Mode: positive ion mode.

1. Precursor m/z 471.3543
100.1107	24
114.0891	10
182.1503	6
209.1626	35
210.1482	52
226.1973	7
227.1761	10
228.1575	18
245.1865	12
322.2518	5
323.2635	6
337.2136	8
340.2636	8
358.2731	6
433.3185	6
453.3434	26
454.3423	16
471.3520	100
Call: Likely formula C24H46N4O5 ([M+H]+, ion C24H47N4O5+). Class: Fatty Acyls. RT 3.1 min.
Assigned peaks: m/z 210.1482 C12H20NO2+ | m/z 245.1865 C12H25N2O3+ | m/z 322.2518 C23H32N+ loss of CH15N3O5 | m/z 340.2636 C23H34NO+ loss of CH13N3O4 | m/z 358.2731 C23H36NO2+ loss of CH11N3O3 | m/z 453.3434 C24H45N4O4+ loss of H2O | m/z 471.3520 precursor

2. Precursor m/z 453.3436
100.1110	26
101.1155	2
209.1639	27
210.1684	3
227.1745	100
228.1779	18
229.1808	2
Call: The ion is C24H45N4O4+. RT 1.7 min.
Assigned peaks: m/z 100.1110 C6H14N+ | m/z 209.1639 C12H21N2O+ | m/z 227.1745 C12H23N2O2+

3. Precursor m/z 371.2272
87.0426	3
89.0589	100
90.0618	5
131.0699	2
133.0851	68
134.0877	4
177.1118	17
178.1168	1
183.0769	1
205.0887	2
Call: Best structure, with high confidence: Octaethylene glycol, OCCOCCOCCOCCOCCOCCOCCOCCO (C16H34O9, [M+H]+). Class: Organooxygen compounds. RT 3.0 min.
Structure candidates for C16H34O9 [M+H]+, most likely first: Octaethylene glycol, OCCOCCOCCOCCOCCOCCOCCOCCO, p=0.92 | something else, p=0.08
Assigned peaks: m/z 89.0589 C4H9O2+ (piece *CCOCCO) | m/z 133.0851 C6H13O3+ (piece *CCOCCOCCO) | m/z 177.1118 C8H17O4+ (piece *CCOCCOCCOCCO)

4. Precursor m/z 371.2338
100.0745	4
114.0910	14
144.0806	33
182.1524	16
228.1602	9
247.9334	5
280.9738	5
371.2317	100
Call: The ion is C22H31N2O3+. RT 3.3 min.
Assigned peaks: m/z 114.0910 C6H12NO+ | m/z 144.0806 C10H10N+ | m/z 371.2317 precursor

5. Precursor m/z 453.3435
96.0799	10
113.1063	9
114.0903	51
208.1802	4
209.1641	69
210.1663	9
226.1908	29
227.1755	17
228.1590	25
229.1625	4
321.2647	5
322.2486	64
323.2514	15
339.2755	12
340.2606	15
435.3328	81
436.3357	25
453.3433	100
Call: The ion is C24H45N4O4+. Class: Lactams. RT 3.4 min.
Assigned peaks: m/z 96.0799 C6H10N+ | m/z 113.1063 C6H13N2+ | m/z 114.0903 C6H12NO+ | m/z 208.1802 C12H22N3+ | m/z 209.1641 C12H21N2O+ | m/z 226.1908 C12H24N3O+ | m/z 227.1755 C12H23N2O2+ | m/z 228.1590 C12H22NO3+ | m/z 321.2647 C18H33N4O+ loss of C6H12O3 | m/z 322.2486 C18H32N3O2+ loss of C6H13NO2 | m/z 339.2755 C18H35N4O2+ loss of C6H10O2 | m/z 435.3328 C24H43N4O3+ loss of H2O | m/z 453.3433 precursor

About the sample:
Source given for the study: Marine Sediment
Mass spectrometer: impact
Study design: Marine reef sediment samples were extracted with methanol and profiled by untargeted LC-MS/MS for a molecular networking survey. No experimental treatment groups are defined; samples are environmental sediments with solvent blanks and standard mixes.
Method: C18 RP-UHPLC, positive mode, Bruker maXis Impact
Extract: 50% methanol
Material: marine reef sediment
Study: SEED Sediment Samples Dec 2018
Keywords: Marine Sediment, Reef, Soil
MassIVE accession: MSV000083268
